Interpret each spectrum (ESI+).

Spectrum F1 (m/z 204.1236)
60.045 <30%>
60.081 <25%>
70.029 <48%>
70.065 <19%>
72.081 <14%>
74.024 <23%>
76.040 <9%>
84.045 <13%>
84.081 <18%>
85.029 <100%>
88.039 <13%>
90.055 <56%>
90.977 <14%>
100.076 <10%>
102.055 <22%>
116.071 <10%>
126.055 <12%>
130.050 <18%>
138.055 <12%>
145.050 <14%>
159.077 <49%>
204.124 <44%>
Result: Composition C9H18NO4+; not identified further. (p = 0.97). Eluted at 0.3 min.
Peak formulas, by exact mass: 60.045 C2H6NO+ (C7H12O3 lost) | 60.081 C3H10N+ (C6H8O4 lost) | 70.029 C3H4NO+ (C6H14O3 lost) | 70.065 C4H8N+ (C5H10O4 lost) | 72.081 C4H10N+ (C5H8O4 lost) | 74.024 C2H4NO2+ (C7H14O2 lost) | 76.040 C2H6NO2+ (C7H12O2 lost) | 84.045 C4H6NO+ (C5H12O3 lost) | 84.081 C5H10N+ (C4H8O4 lost) | 85.029 C4H5O2+ (C5H13NO2 lost) | 88.039 C3H6NO2+ (C6H12O2 lost) | 90.055 C3H8NO2+ (C6H10O2 lost) | 100.076 C5H10NO+ (C4H8O3 lost) | 102.055 C4H8NO2+ (C5H10O2 lost) | 116.071 C5H10NO2+ (C4H8O2 lost) | 126.055 C6H8NO2+ (C3H10O2 lost) | 130.050 C5H8NO3+ (C4H10O lost) | 138.055 C7H8NO2+ (C2H10O2 lost) | 145.050 C6H9O4+ (C3H9N lost) | 204.124 C9H18NO4+ precursor

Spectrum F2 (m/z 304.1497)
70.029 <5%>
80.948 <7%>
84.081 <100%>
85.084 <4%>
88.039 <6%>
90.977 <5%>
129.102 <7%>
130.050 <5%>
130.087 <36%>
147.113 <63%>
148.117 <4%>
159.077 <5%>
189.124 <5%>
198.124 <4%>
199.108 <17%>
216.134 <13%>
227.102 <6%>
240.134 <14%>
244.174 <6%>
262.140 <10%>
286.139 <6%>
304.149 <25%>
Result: Ion C12H22N3O6+, likely [M+H]+ of C12H21N3O6; structure open. Class: Carboxylic acids and derivatives. (p = 0.99). Eluted at 0.3 min.
Peak formulas, by exact mass: 70.029 C3H4NO+ | 84.081 C5H10N+ | 88.039 C3H6NO2+ | 129.102 C6H13N2O+ (C6H9NO5 lost) | 130.050 C5H8NO3+ (C7H14N2O3 lost) | 130.087 C6H12NO2+ (C6H10N2O4 lost) | 147.113 C6H15N2O2+ (C6H7NO4 lost) | 159.077 C6H11N2O3+ (C6H11NO3 lost) | 189.124 C8H17N2O3+ (C4H5NO3 lost) | 198.124 C9H16N3O2+ (C3H6O4 lost) | 199.108 C9H15N2O3+ (C3H7NO3 lost) | 216.134 C9H18N3O3+ (C3H4O3 lost) | 227.102 C10H15N2O4+ (C2H7NO2 lost) | 240.134 C11H18N3O3+ (CH2O2 + H2O lost) | 262.140 C10H20N3O5+ (C2H2O lost) | 286.139 C12H20N3O5+ (H2O lost) | 304.149 C12H22N3O6+ precursor

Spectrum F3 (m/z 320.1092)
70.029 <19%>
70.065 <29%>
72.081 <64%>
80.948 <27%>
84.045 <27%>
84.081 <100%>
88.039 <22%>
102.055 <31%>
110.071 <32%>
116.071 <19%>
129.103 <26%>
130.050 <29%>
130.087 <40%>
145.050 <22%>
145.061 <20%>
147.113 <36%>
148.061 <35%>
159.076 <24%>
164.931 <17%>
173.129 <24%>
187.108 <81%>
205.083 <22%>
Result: Ion C11H18N3O8+, likely [M+H]+ of C11H17N3O8; structure open. (p = 0.98). Eluted at 0.3 min.
Peak formulas, by exact mass: 70.029 C3H4NO+ | 70.065 C4H8N+ | 72.081 C4H10N+ | 84.045 C4H6NO+ | 84.081 C5H10N+ | 88.039 C3H6NO2+ | 102.055 C4H8NO2+ | 110.071 C5H8N3+ | 116.071 C5H10NO2+ | 129.103 C6H13N2O+ (C5H5NO7 lost) | 130.050 C5H8NO3+ (C6H10N2O5 lost) | 130.087 C6H12NO2+ (C5H6N2O6 lost) | 145.050 C6H9O4+ (C5H9N3O4 lost) | 145.061 C5H9N2O3+ (C6H9NO5 lost) | 147.113 C6H15N2O2+ (C5H3NO6 lost) | 148.061 C5H10NO4+ (C6H8N2O4 lost) | 159.076 C6H11N2O3+ (C5H7NO5 lost) | 173.129 C8H17N2O2+ (C3HNO6 lost) | 187.108 C8H15N2O3+ (C3H3NO5 lost) | 205.083 C7H13N2O5+ (C4H5NO3 lost)
Structure candidates for C11H17N3O8 [M+H]+, most likely first: Asp-Gly-Glu, NC(CC(=O)O)C(=O)NCC(=O)NC(CCC(=O)O)C(=O)O: 26% | other: 74%

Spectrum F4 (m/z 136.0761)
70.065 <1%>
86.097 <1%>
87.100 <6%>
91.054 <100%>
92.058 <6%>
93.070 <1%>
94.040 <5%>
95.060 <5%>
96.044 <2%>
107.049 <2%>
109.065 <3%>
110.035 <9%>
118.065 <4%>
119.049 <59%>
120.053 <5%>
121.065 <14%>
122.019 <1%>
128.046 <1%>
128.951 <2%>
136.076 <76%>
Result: Composition C8H10NO+; not identified further. Possibly formed in the source. (p = 1.00). Eluted at 0.3 min.
Peak formulas, by exact mass: 91.054 C7H7+ (CH3NO lost) | 118.065 C8H8N+ (H2O lost) | 119.049 C8H7O+ (NH3 lost) | 136.076 C8H10NO+ precursor

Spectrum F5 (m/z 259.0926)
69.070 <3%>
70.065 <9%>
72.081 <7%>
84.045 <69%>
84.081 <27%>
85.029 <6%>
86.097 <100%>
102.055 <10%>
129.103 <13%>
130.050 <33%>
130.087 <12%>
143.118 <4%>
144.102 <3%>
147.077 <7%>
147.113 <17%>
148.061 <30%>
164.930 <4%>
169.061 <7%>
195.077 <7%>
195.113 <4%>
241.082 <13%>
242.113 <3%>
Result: Composition C10H15N2O6+; not identified further. Class: Carboxylic acids and derivatives. (p = 1.00). Eluted at 0.4 min.
Peak formulas, by exact mass: 70.065 C4H8N+ (C6H7NO6 lost) | 72.081 C4H10N+ (C6H5NO6 lost) | 84.045 C4H6NO+ (C6H9NO5 lost) | 84.081 C5H10N+ (C5H5NO6 lost) | 85.029 C4H5O2+ (C6H10N2O4 lost) | 86.097 C5H12N+ (C5H3NO6 lost) | 102.055 C4H8NO2+ (C6H7NO4 lost) | 129.103 C6H13N2O+ (C4H2O5 lost) | 130.050 C5H8NO3+ (C5H7NO3 lost) | 130.087 C6H12NO2+ (C4H3NO4 lost) | 147.077 C5H11N2O3+ (C5H4O3 lost) | 148.061 C5H10NO4+ (C5H5NO2 lost) | 169.061 C7H9N2O3+ (C3H6O3 lost) | 195.077 C9H11N2O3+ (CH2O2 + H2O lost) | 241.082 C10H13N2O5+ (H2O lost)
Structure candidates, most likely first: PyroGlu-Glu, O=C(O)CCC(NC(=O)C1CCC(=O)N1)C(=O)O as [M+H]+: 16% | Glu-glu, NC(CCC(=O)O)C(=O)NC(CCC(=O)O)C(=O)O as [M+H-H2O]+: 5% | other: 79%

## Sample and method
Source: Mus musculus
Instrument: Q Exactive
Study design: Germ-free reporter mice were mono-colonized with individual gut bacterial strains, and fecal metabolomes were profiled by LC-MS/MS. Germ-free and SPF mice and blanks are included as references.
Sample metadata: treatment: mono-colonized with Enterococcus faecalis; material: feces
Study: Mono-Colonized GF Reporter Mice
